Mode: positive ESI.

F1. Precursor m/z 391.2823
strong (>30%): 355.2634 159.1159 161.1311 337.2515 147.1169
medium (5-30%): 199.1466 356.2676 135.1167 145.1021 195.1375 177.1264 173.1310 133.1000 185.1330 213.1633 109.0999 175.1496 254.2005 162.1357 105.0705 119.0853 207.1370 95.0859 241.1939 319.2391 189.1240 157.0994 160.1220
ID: Ion C24H39O4+, likely [M+H]+ of C24H38O4; structure open. Elutes at 6.2 min.
Ranked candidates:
- 0.16 CC(CCC(=O)O)C1CCC2C3CC(=O)C4CC(O)CCC4(C)C3CCC12C as [M+H]+
- 0.06 3beta,7beta-Dihydroxychol-5-en-24-oic Acid, CC(CCC(=O)O)C1CCC2C3C(O)C=C4CC(O)CCC4(C)C3CCC12C as [M+H]+
- 0.04 Muricholic acid, CC(CCC(=O)O)C1CCC2C3C(O)C(O)C4CC(O)CCC4(C)C3CCC12C as [M+H-H2O]+
- 0.04 12alpha-hydroxy-3-oxo-5beta-cholan-24-oate, CC(CCC(=O)O)C1CCC2C3CCC4CC(=O)CCC4(C)C3CC(O)C12C as [M+H]+
- 0.70 not listed
Assigned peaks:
- m/z 355.2634 C24H35O2+ (2 H2O lost)
- m/z 337.2515 C24H33O+ (3 H2O lost)
- m/z 241.1939 C18H25+
- m/z 213.1633 C16H21+
- m/z 207.1370 C13H19O2+
- m/z 199.1466 C15H19+
- m/z 195.1375 C12H19O2+
- m/z 185.1330 C14H17+
- m/z 177.1264 C12H17O+
- m/z 175.1496 C13H19+
- m/z 173.1310 C13H17+
- m/z 161.1311 C12H17+
- m/z 159.1159 C12H15+
- m/z 147.1169 C11H15+
- m/z 145.1021 C11H13+
- m/z 135.1167 C10H15+
- m/z 133.1000 C10H13+
- m/z 119.0853 C9H11+
- m/z 109.0999 C8H13+
- m/z 105.0705 C8H9+
- m/z 95.0859 C7H11+

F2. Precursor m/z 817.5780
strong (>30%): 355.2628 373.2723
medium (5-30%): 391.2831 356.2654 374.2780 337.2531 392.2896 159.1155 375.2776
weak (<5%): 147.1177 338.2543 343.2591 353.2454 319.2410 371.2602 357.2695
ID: Ion formula C48H81O10+; adduct and structure open. Elutes at 6.4 min.
Ranked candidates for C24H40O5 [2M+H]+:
- 0.30 Muricholic acid, CC(CCC(=O)O)C1CCC2C3C(O)C(O)C4CC(O)CCC4(C)C3CCC12C
- 0.04 3beta,5alpha,6beta-Trihydroxycholan-24-oic Acid, CC(CCC(=O)O)C1CCC2C3CC(O)C4(O)CC(O)CCC4(C)C3CCC12C
- 0.03 1beta,3alpha,7alpha-Trihydroxy-5beta-cholan-24-oic Acid, CC(CCC(=O)O)C1CCC2C3C(O)CC4CC(O)CC(O)C4(C)C3CCC12C
- 0.63 not listed
Assigned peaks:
- m/z 391.2831 C24H39O4+
- m/z 373.2723 C24H37O3+
- m/z 371.2602 C24H35O3+
- m/z 355.2628 C24H35O2+
- m/z 353.2454 C24H33O2+
- m/z 337.2531 C24H33O+
- m/z 319.2410 C24H31+
- m/z 159.1155 C12H15+
- m/z 147.1177 C11H15+

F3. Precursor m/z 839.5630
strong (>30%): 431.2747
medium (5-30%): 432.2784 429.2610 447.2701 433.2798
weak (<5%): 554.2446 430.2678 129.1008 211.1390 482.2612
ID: Ion formula C48H80NaO10+; adduct and structure open. Elutes at 6.5 min.

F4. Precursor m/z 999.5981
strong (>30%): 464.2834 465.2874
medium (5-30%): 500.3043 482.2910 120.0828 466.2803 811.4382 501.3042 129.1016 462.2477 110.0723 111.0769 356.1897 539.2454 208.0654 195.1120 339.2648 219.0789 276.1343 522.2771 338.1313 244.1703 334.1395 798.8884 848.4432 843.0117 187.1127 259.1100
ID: Ion formula C52H91N2O12S2+; adduct and structure open. Likely class: Steroids and steroid derivatives. Elutes at 6.5 min.
Ranked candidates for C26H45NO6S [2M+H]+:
- 0.30 Taurodeoxycholic acid, CC(CCC(=O)NCCS(=O)(=O)O)C1CCC2C3CCC4CC(O)CCC4(C)C3CC(O)C12C
- 0.07 Taurochenodeoxycholic acid, CC(CCC(=O)NCCS(=O)(=O)O)C1CCC2C3C(O)CC4CC(O)CCC4(C)C3CCC12C
- 0.63 not listed
Assigned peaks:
- m/z 339.2648 C19H35N2O3+
- m/z 244.1703 C16H22NO+
- m/z 208.0654 C7H14NO4S+
- m/z 195.1120 C10H15N2O2+
- m/z 187.1127 C13H15O+
- m/z 120.0828 C5H14NS+

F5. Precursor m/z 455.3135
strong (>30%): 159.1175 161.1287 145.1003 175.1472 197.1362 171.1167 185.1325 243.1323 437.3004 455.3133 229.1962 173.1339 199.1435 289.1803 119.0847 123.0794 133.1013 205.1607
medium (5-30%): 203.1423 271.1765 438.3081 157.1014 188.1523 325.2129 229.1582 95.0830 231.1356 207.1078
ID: Ion formula C29H43O4+; adduct and structure open. Elutes at 6.7 min.
Assigned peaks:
- m/z 455.3133 C29H43O4+ (precursor)
- m/z 289.1803 C18H25O3+
- m/z 229.1962 C17H25+
- m/z 229.1582 C16H21O+
- m/z 203.1423 C14H19O+
- m/z 185.1325 C14H17+
- m/z 175.1472 C13H19+
- m/z 173.1339 C13H17+
- m/z 171.1167 C13H15+
- m/z 159.1175 C12H15+
- m/z 157.1014 C12H13+
- m/z 145.1003 C11H13+
- m/z 133.1013 C10H13+
- m/z 123.0794 C8H11O+
- m/z 119.0847 C9H11+

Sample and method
Instrument: maXis
Study design: Control mouse dataset with aqueous (A) and organic (B) extraction fractions of numbered samples, plus chow, stool, control and QC samples. Runs are triplicate injections of each sample.
Preparation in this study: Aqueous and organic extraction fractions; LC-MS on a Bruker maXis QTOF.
This injection: run type: pooled QC
Data set: Mouse dataset
Tags: Mouse
MassIVE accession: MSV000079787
